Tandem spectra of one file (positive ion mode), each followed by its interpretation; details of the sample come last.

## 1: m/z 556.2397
strong (>30%): 137.060 [C8H9O2+] 175.076 [C11H11O2+] 187.076 [C12H11O2+] 189.091 [C12H13O2+] 311.128 323.128 341.139
medium (5-30%): 129.070 131.049 153.055 [C8H9O3+] 157.065 [C11H9O+] 163.076 [C10H11O2+] 217.087 [C13H13O3+] 291.102 [C19H15O3+]
weak (<5%): 174.068 174.149 205.087 [C12H13O3+] 207.102 [C12H15O3+] 247.075 263.106 270.089 271.096 [C16H15O4+] 308.103 320.656 433.192
[M+NH4]+ of C26H34O12; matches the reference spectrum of COc1cc(C(O)C2COC(c3ccc(OC4OC(CO)C(O)C(O)C4O)c(OC)c3)C2CO)ccc1O. No standard was run, so an isomer is possible. Compound class: Lignans, neolignans and related compounds > Lignan glycosides. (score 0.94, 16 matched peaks). Observed at 1.7 min.

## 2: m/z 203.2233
strong (>30%): 112.112 129.139 [C7H17N2+ loss of C3H10N2]
medium (5-30%): 84.081 [C5H10N+] 203.223 [C10H27N4+ (precursor)]
Best structure, with high confidence: Spermine, NCCCNCCCCNCCCN (C10H26N4, [M+H]+). Class: Organonitrogen compounds. Observed at 1.8 min.
Ranked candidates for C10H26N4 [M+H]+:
- Spermine, NCCCNCCCCNCCCN 0.92
- something else 0.08

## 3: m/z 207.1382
strong (>30%): 85.029 [C4H5O2+] 123.117 [C9H15+ loss of C4H4O2] 207.138 [C13H19O2+ (precursor)]
medium (5-30%): 81.070 [C6H9+] 95.086 [C7H11+] 105.070 [C8H9+] 107.086 [C8H11+] 109.101 [C8H13+ loss of C5H6O2] 119.085 [C9H11+ loss of C4H8O2] 121.101 [C9H13+ loss of C4H6O2] 123.080 [C8H11O+ loss of C5H8O] 125.060 [C7H9O2+ loss of C6H10] 147.081 [C10H11O+ loss of C3H8O] 147.117 [C11H15+ loss of C2H4O2] 149.096 [C10H13O+ loss of C3H6O] 165.127 [C11H17O+ loss of C2H2O] 177.081 189.091 189.127 [C13H17O+ loss of H2O]
weak (<5%): 83.086 91.054 [C7H7+] 95.091 109.065 129.070 145.102 [C11H13+ loss of C2H6O2] 151.076 157.065 161.096 [C11H13O+ loss of C2H6O] 161.134
Composition C13H19O2+; not identified further. Observed at 1.9 min.

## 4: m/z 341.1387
strong (>30%): 137.060 [C8H9O2+] 187.075 [C12H11O2+] 189.091 [C12H13O2+] 217.086 [C13H13O3+] 291.101 [C19H15O3+ loss of CH6O2] 323.128 [C20H19O4+ loss of H2O]
medium (5-30%): 151.075 [C9H11O2+] 157.065 [C11H9O+] 174.068 [C11H10O2+•] 175.075 [C11H11O2+] 199.075 [C13H11O2+] 203.085 [C16H11+] 211.075 [C14H11O2+] 219.081 [C16H11O+] 231.080 [C17H11O+] 239.070 [C15H11O3+] 247.075 [C17H11O2+ loss of C3H10O3] 248.083 [C17H12O2+•] 251.106 [C17H15O2+ loss of C3H6O3] 259.075 [C18H11O2+ loss of C2H10O3] 261.091 [C18H13O2+ loss of C2H8O3] 263.106 [C18H15O2+ loss of C2H6O3] 265.085 [C17H13O3+ loss of C3H8O2] 270.088 [C16H14O4+•] 271.096 [C16H15O4+ loss of C4H6O] 276.078 [C18H12O3+•] 279.101 [C18H15O3+ loss of C2H6O2] 283.096 [C17H15O4+ loss of C3H6O] 292.109 293.081 [C18H13O4+ loss of C2H8O] 296.104 [C18H16O4+•] 308.104 311.127 [C19H19O4+ loss of CH2O] 341.138 [C20H21O5+ (precursor)]
weak (<5%): 129.070 [C10H9+] 264.078
Composition C20H21O5+; not identified further. Observed at 1.9 min.

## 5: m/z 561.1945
strong (>30%): 203.053 [C6H12NaO6+] 561.195 [C26H34NaO12+ (precursor)]
medium (5-30%): 137.060 [C8H9O2+] 381.131 [C20H22NaO6+]
weak (<5%): 175.075 [C11H11O2+]
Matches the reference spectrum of Tanegoside (Not validated). Formula C26H34O12, ion [M+Na]+, structure COc1cc(C2OCC(C(OC3OC(CO)C(O)C(O)C3O)c3ccc(O)c(OC)c3)C2CO)ccc1O. Regioisomers cannot be ruled out by MS2. (Lignans, neolignans and related compounds > Lignan glycosides). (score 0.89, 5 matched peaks). Observed at 1.9 min.

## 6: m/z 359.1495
strong (>30%): 137.060 [C8H9O2+] 175.075 [C11H11O2+] 187.075 [C12H11O2+] 189.091 [C12H13O2+] 217.086 [C13H13O3+] 291.101 [C19H15O3+ loss of CH8O3] 323.128 [C20H19O4+ loss of 2 H2O]
medium (5-30%): 86.097 151.075 [C9H11O2+] 157.065 [C11H9O+] 174.068 199.075 [C13H11O2+] 231.081 [C17H11O+] 247.075 [C17H11O2+] 248.083 251.107 [C17H15O2+] 259.075 [C18H11O2+] 261.091 263.107 [C18H15O2+ loss of C2H8O4] 270.088 [C16H14O4+•] 271.097 [C16H15O4+ loss of C4H8O2] 276.078 279.102 [C18H15O3+ loss of C2H8O3] 283.097 [C17H15O4+ loss of C3H8O2] 296.104 [C18H16O4+•] 308.103 311.127 [C19H19O4+ loss of CH4O2] 341.139 [C20H21O5+ loss of H2O]
weak (<5%): 129.070 [C10H9+] 163.075 203.086 219.081 264.077 265.085 [C17H13O3+ loss of C3H10O3] 292.109 293.081 [C18H13O4+ loss of C2H10O2]
Level 2: pinoresinol | C20H22O6 | [M+H]+ | COc1cc(C2OCC3C(c4ccc(O)c(OC)c4)OCC23)ccc1O. Class: Lignans, neolignans and related compounds > Furanoid lignans. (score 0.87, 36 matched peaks). Observed at 1.9 min.

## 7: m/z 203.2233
strong (>30%): 112.112 129.139 [C7H17N2+ loss of C3H10N2]
medium (5-30%): 84.081 [C5H10N+] 203.223 [C10H27N4+ (precursor)]
Best structure, with high confidence: Spermine, NCCCNCCCCNCCCN (C10H26N4, [M+H]+). Class: Organonitrogen compounds. Observed at 1.9 min.
Ranked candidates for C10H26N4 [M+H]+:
- Spermine, NCCCNCCCCNCCCN 0.92
- something else 0.08

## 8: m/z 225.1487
strong (>30%): 95.086 [C7H11+] 123.080 [C8H11O+]
medium (5-30%): 85.065 [C5H9O+] 93.070 [C7H9+] 107.086 [C8H11+] 113.060 [C6H9O2+] 119.086 [C9H11+] 121.101 [C9H13+] 123.117 [C9H15+] 135.117 [C10H15+ loss of C3H6O3] 147.117 [C11H15+ loss of C2H6O3] 149.096 [C10H13O+ loss of C3H8O2] 161.133 [C12H17+ loss of CH2O2 + H2O] 165.128 [C11H17O+ loss of C2H4O2] 189.127 [C13H17O+ loss of 2 H2O] 207.065 207.138 [C13H19O2+ loss of H2O]
weak (<5%): 81.070 91.054 105.070 109.065 121.028 [C7H5O2+] 133.101 147.080 151.075 151.148 [C11H19+ loss of C2H2O3] 163.112 175.039 179.143
Ion C13H21O3+, likely [M+H]+ of C13H20O3; structure open. Observed at 2.0 min.

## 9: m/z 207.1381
strong (>30%): 95.086 [C7H11+] 123.080 [C8H11O+ loss of C5H8O] 149.096 [C10H13O+ loss of C3H6O] 207.137 [C13H19O2+ (precursor)]
medium (5-30%): 85.065 [C5H9O+] 93.070 [C7H9+] 105.070 [C8H9+] 107.086 [C8H11+] 113.060 [C6H9O2+ loss of C7H10] 119.086 [C9H11+ loss of C4H8O2] 121.101 [C9H13+ loss of C4H6O2] 135.117 [C10H15+ loss of C3H4O2] 147.117 [C11H15+ loss of C2H4O2] 161.133 [C12H17+ loss of CH2O2] 165.127 [C11H17O+ loss of C2H2O] 189.127 [C13H17O+ loss of H2O]
weak (<5%): 91.054 109.065 119.049 123.117 131.086 133.065 133.101 137.096 147.081 151.148 161.096 163.112 171.117 175.039
Composition C13H19O2+; not identified further. Observed at 2.0 min.

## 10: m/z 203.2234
strong (>30%): 112.112 129.139 [C7H17N2+ loss of C3H10N2]
medium (5-30%): 84.081 [C5H10N+] 203.223 [C10H27N4+ (precursor)]
weak (<5%): 84.960 162.007
Best structure, with high confidence: Spermine, NCCCNCCCCNCCCN (C10H26N4, [M+H]+). Class: Organonitrogen compounds. Observed at 2.0 min.
Ranked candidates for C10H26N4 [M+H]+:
- Spermine, NCCCNCCCCNCCCN 0.92
- something else 0.08

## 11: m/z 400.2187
strong (>30%): 85.029 [C4H5O2+] 97.028 [C5H5O2+] 115.039 [C5H7O3+] 127.039 [C6H7O3+] 145.050 [C6H9O4+]
medium (5-30%): 87.044 [C4H7O2+] 91.039 [C3H7O3+] 109.028 [C6H5O2+] 133.049 [C5H9O4+] 163.060 [C6H11O5+] 241.071
weak (<5%): 86.097 99.044 193.049 223.060 251.150 259.082 295.102 297.881
Ion C16H34NO10+, likely [M+NH4]+ of C16H30O10; structure open. Class: Fatty Acyls. Observed at 2.0 min.
Ranked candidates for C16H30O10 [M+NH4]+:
- CC(C)CCOC1OC(COC2OCC(O)C(O)C2O)C(O)C(O)C1O 0.10
- CCCCCOC1OC(COC2OCC(O)C(O)C2O)C(O)C(O)C1O (in silico) 0.08
- something else 0.82

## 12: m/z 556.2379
strong (>30%): 137.060 [C8H9O2+] 175.075 [C11H11O2+] 187.076 [C12H11O2+] 189.091 [C12H13O2+] 311.127
medium (5-30%): 131.049 157.065 [C11H9O+] 161.060 163.075 [C10H11O2+] 217.086 [C13H13O3+] 270.087 279.101 [C18H15O3+] 291.102 [C19H15O3+] 323.128 341.139
weak (<5%): 85.029 89.061 119.050 122.932 129.070 129.971 153.054 [C8H9O3+] 177.088 205.086 [C12H13O3+] 231.080 251.109 263.108 271.096 [C16H15O4+] 296.105
[M+NH4]+ of C26H34O12; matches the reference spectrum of C1(O)C(CO)OC(Oc2ccc(C3OCC(C(O)c4ccc(O)c(OC)c4)C3CO)cc2OC)C(O)C1O. Regioisomers cannot be ruled out by MS2. Compound class: Lignans, neolignans and related compounds > Lignan glycosides. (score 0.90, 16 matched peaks). Observed at 2.0 min.

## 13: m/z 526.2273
strong (>30%): 133.065 [C9H9O+] 137.060 [C8H9O2+]
medium (5-30%): 131.049 [C9H7O+] 140.068 145.065 [C10H9O+] 147.044 [C9H7O2+] 149.060 [C9H9O2+] 157.065 [C11H9O+] 175.075 [C11H11O2+]
weak (<5%): 85.029 105.070 107.049 119.049 121.065 136.088 161.060 [C10H9O2+] 163.075 [C10H11O2+] 179.070 [C10H11O3+] 187.075 [C12H11O2+] 205.085 226.267 249.091 279.102 281.117 [C18H17O3+] 311.126 381.273 479.698
Ion C25H36NO11+, likely [M+NH4]+ of C25H32O11; structure open. Observed at 2.2 min.

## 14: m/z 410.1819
strong (>30%): 137.060 [C8H9O2+]
medium (5-30%): 297.111 [C18H17O4+] 309.112 [C19H17O4+] 327.122 [C19H19O5+ loss of CH9NO3] 345.134 [C19H21O6+ loss of CH7NO2] 410.186
weak (<5%): 175.076 191.070 [C11H11O3+] 203.071 221.081 253.086 265.086 [C17H13O3+] 267.101 277.086 285.112 [C17H17O4+] 294.087
Ion C20H28NO8+, likely [M+NH4]+ of C20H24O8; structure open. Observed at 2.3 min.
Ranked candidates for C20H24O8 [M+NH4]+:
- Massoniresinol, COc1cc(CC2(O)COC(c3ccc(O)c(OC)c3)C2(O)CO)ccc1O 0.09
- COc1cc(C2Oc3c(OC)cc(C(O)C(O)CO)cc3C2CO)ccc1O 0.06
- something else 0.85

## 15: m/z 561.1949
strong (>30%): 561.194 [C26H34NaO12+ (precursor)]
medium (5-30%): 203.053 [C6H12NaO6+] 531.185 [C25H32NaO11+ loss of CH2O]
weak (<5%): 185.057 [C10H10NaO2+] 197.132 [C15H17+] 202.060 327.176 351.120 [C19H20NaO5+] 423.155
Ion C26H34NaO12+, likely [M+Na]+ of C26H34O12; structure open. Observed at 2.3 min.

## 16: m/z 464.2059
strong (>30%): 76.022 [C2H6NS+] 139.112 [C9H15O+] 162.022 [C5H8NO3S+] 179.049 308.090 [C10H18N3O6S+]
medium (5-30%): 85.029 86.096 [C5H12N+] 99.008 130.050 [C5H8NO3+] 135.080 153.072 175.075 177.033 201.055 233.060 294.958 299.141 336.337
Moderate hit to 4-hydroxynonenal glutathione, N(C(=O)CCC(N)C(=O)O)C(CSC(CC=O)C(O)CCCCC)C(=O)NCC(=O)O; C19H33N3O8S as [M+H]+. The formula is firmer than the structure. (Organic acids and derivatives / Carboxylic acids and derivatives). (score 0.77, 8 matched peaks). Observed at 2.4 min.

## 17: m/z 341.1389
strong (>30%): 137.060 [C8H9O2+] 161.060 [C10H9O2+] 175.075 [C11H11O2+] 187.075 [C12H11O2+] 309.111 [C19H17O4+ loss of CH4O]
medium (5-30%): 91.054 [C7H7+] 105.070 [C8H9+] 119.049 [C8H7O+] 133.065 [C9H9O+] 147.044 [C9H7O2+] 151.076 [C9H11O2+] 162.068 172.052 217.086 [C13H13O3+] 219.080 [C16H11O+] 231.081 [C17H11O+] 247.075 [C17H11O2+ loss of C3H10O3] 251.107 [C17H15O2+ loss of C3H6O3] 263.107 [C18H15O2+ loss of C2H6O3] 265.086 [C17H13O3+ loss of C3H8O2] 279.102 [C18H15O3+ loss of C2H6O2] 291.102 [C19H15O3+ loss of CH6O2] 311.128 [C19H19O4+ loss of CH2O] 341.138 [C20H21O5+ (precursor)]
weak (<5%): 122.036 131.049 147.081 159.080 177.090 189.091 191.086 199.076 248.081 259.075 296.104 323.127
Composition C20H21O5+; not identified further. Observed at 2.5 min.

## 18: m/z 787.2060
strong (>30%): 177.055 [C10H9O3+] 329.066 [C17H13O7+]
medium (5-30%): 145.028 [C9H5O2+] 299.055 [C16H11O6+] 353.067 [C19H13O7+] 395.077 [C21H15O8+] 431.097 [C21H19O10+] 449.110 [C21H21O11+]
weak (<5%): 87.938 117.033 120.050 120.138 175.850 321.096 [C16H17O7+] 325.072 365.064 411.201 477.242 480.581
[M+H]+ of C37H38O19: COc1cc(C=CC(=O)OCC2OC(OC3C(c4c(O)cc5oc(-c6ccc(O)c(O)c6)cc(=O)c5c4O)OC(CO)C(O)C3O)C(O)C(O)C2O)ccc1O, or an isomer much like it. Class: Flavonoids. Observed at 2.5 min.
Ranked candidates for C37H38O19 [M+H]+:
- COc1cc(C=CC(=O)OCC2OC(OC3C(c4c(O)cc5oc(-c6ccc(O)c(O)c6)cc(=O)c5c4O)OC(CO)C(O)C3O)C(O)C(O)C2O)ccc1O 0.19
- 7-O-(6-feruoylglucosyl)isoorientin, COc1cc(C=CC(=O)OCC2OC(Oc3cc4oc(-c5ccc(O)c(O)c5)cc(=O)c4c(O)c3C3OC(CO)C(O)C(O)C3O)C(O)C(O)C2O)ccc1O 0.08
- something else 0.73

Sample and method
Organism or sample type: Cucumis melo
Mass spectrometer: Q Exactive
Study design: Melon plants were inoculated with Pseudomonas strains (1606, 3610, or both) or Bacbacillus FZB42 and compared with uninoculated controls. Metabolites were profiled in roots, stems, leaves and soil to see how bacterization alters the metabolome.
Treatment: uninoculated control
Material: stem 5
Project: bacterized plants
Accession: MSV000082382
